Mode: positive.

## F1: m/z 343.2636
81.070 (15, C6H9+), 95.086 (16, C7H11+), 105.034 (9, C7H5O+), 109.101 (9, C8H13+), 173.133 (10, C13H17+ (C10H18O2 lost)), 199.148 (31, C15H19+ (C8H16O2 lost)), 202.085 (18), 225.164 (15, C17H21+ (C6H14O2 lost)), 240.232 (26), 281.226 (28, C21H29+ (C2H6O2 lost)), 307.241 (68, C23H31+ (2 H2O lost)), 325.253 (100, C23H33O+ (H2O lost)), 326.257 (10), 343.266 (18, C23H35O2+ precursor)
ID: The ion is C23H35O2+. RT 5.1 min.

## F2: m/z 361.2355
81.070 (1), 90.977 (1), 113.059 (6, C6H9O2+), 139.037 (37, C5H8NaO3+), 163.074 (1), 245.188 (2, C15H26NaO+ (C5H8O3 lost)), 247.310 (1), 302.701 (1), 343.225 (6, C20H32NaO3+ (H2O lost)), 361.235 (100, C20H34NaO4+ precursor)
ID: C20H34NaO4+; most likely C20H34O4 as [M+Na]+. No structure assigned. RT 5.2 min.

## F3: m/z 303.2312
81.070 (38, C6H9+), 90.977 (29), 95.086 (33, C7H11+), 105.070 (25, C8H9+ (C12H22O2 lost)), 109.101 (28, C8H13+ (C12H18O2 lost)), 113.060 (100, C6H9O2+ (C14H22 lost)), 119.086 (50, C9H11+ (C11H20O2 lost)), 121.101 (51, C9H13+ (C11H18O2 lost)), 159.117 (31, C12H15+ (C8H16O2 lost)), 161.132 (32, C12H17+ (C8H14O2 lost)), 180.102 (79), 229.195 (40, C17H25+ (C3H6O2 lost)), 285.220 (31, C20H29O+ (H2O lost)), 303.231 (84, C20H31O2+ precursor)
ID: The ion is C20H31O2+. RT 5.2 min.

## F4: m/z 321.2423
81.070 (31, C6H9+), 95.086 (42, C7H11+), 99.044 (20, C5H7O2+), 107.086 (23, C8H11+), 109.101 (29, C8H13+), 119.085 (17, C9H11+), 121.101 (51, C9H13+), 135.117 (25, C10H15+ (C10H18O3 lost)), 139.075 (22, C8H11O2+ (C12H22O lost)), 189.164 (29, C14H21+ (C6H12O3 lost)), 191.180 (100, C14H23+ (C6H10O3 lost)), 229.196 (20, C17H25+ (C3H8O3 lost)), 285.221 (18, C20H29O+ (2 H2O lost)), 303.231 (67, C20H31O2+ (H2O lost))
ID: C20H33O3+; most likely C20H32O3 as [M+H]+. No structure assigned. RT 5.2 min.

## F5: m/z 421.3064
67.055 (16, C5H7+), 72.081 (14, C4H10N+), 81.070 (13, C6H9+), 114.091 (52, C6H12NO+), 131.118 (35, C6H15N2O+), 147.080 (20, C10H11O+), 151.076 (11, C9H11O2+), 175.076 (26, C11H11O2+), 245.191 (18, C17H25O+ (C7H16N2O3 lost)), 255.174 (12), 273.186 (13, C18H25O2+ (C6H16N2O2 lost)), 344.259 (18, C22H34NO2+ (C2H7NO2 lost)), 403.296 (100, C24H39N2O3+ (H2O lost)), 404.301 (14)
ID: C24H41N2O4+; most likely C24H40N2O4 as [M+H]+. No structure assigned. RT 5.2 min.

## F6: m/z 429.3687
62.061 (9, C2H8NO+), 81.070 (3), 84.081 (100, C5H10N+), 85.085 (2), 95.085 (3), 129.102 (79, C6H13N2O+), 130.086 (45, C6H12NO2+), 147.113 (25, C6H15N2O2+), 334.164 (3), 380.120 (4), 389.267 (3), 411.358 (59, C24H47N2O3+ (H2O lost)), 412.363 (7), 429.368 (29, C24H49N2O4+ precursor)
ID: C24H49N2O4+; most likely C24H48N2O4 as [M+H]+. No structure assigned. Class: Carboxylic acids and derivatives. RT 5.2 min.
Ranked candidates for C24H48N2O4 [M+H]+: 6-amino-2-(12-hydroxyoctadecanoylamino)hexanoic acid, CCCCCCC(O)CCCCCCCCCCC(=O)NC(CCCCN)C(=O)O (0.45); CCCCCCCCCCCCCCCC(O)CC(=O)NC(CCCCN)C(=O)O (in silico) (0.06); not listed (0.49)

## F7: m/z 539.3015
57.034 (3), 84.887 (5), 89.060 (18), 117.941 (3), 142.939 (8), 441.332 (29, C27H46NaO3+ (H2O4S lost)), 456.865 (4), 459.344 (100, C27H48NaO4+ (SO3 lost)), 460.348 (7), 469.043 (4), 497.221 (5), 498.222 (7)
ID: C27H48NaO7S+; most likely C27H48O7S as [M+Na]+. No structure assigned. Class: Steroids and steroid derivatives. RT 5.2 min.

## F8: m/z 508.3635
76.040 (11, C2H6NO2+), 81.070 (11, C6H9+), 90.977 (42), 95.085 (10, C7H11+), 97.101 (12, C7H13+), 107.086 (11, C8H11+), 109.102 (11, C8H13+), 145.101 (22, C11H13+), 158.964 (13), 253.195 (33, C19H25+), 379.300 (30, C27H39O+ (C2H11NO5 lost)), 454.332 (100, C29H44NO3+ (3 H2O lost)), 455.335 (12), 472.345 (10)
ID: C29H50NO6+; most likely C29H49NO6 as [M+H]+. No structure assigned. RT 5.3 min.
Ranked candidates for C29H49NO6 [M+H]+: CC(CCCC(C)C1CCC2C3C(O)CC4CC(O)CCC4(C)C3CC(O)C12C)C(=O)NCC(=O)O (in silico) (0.12); not listed (0.88)

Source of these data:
Organism or sample type: Homo sapiens
Instrument: Q Exactive
Preparation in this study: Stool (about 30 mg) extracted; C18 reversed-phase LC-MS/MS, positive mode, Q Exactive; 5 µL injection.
Clinical group: inflammatory bowel disease
Method: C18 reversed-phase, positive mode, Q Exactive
Material: feces
Data set: SEED - Hyperbaric
Accession: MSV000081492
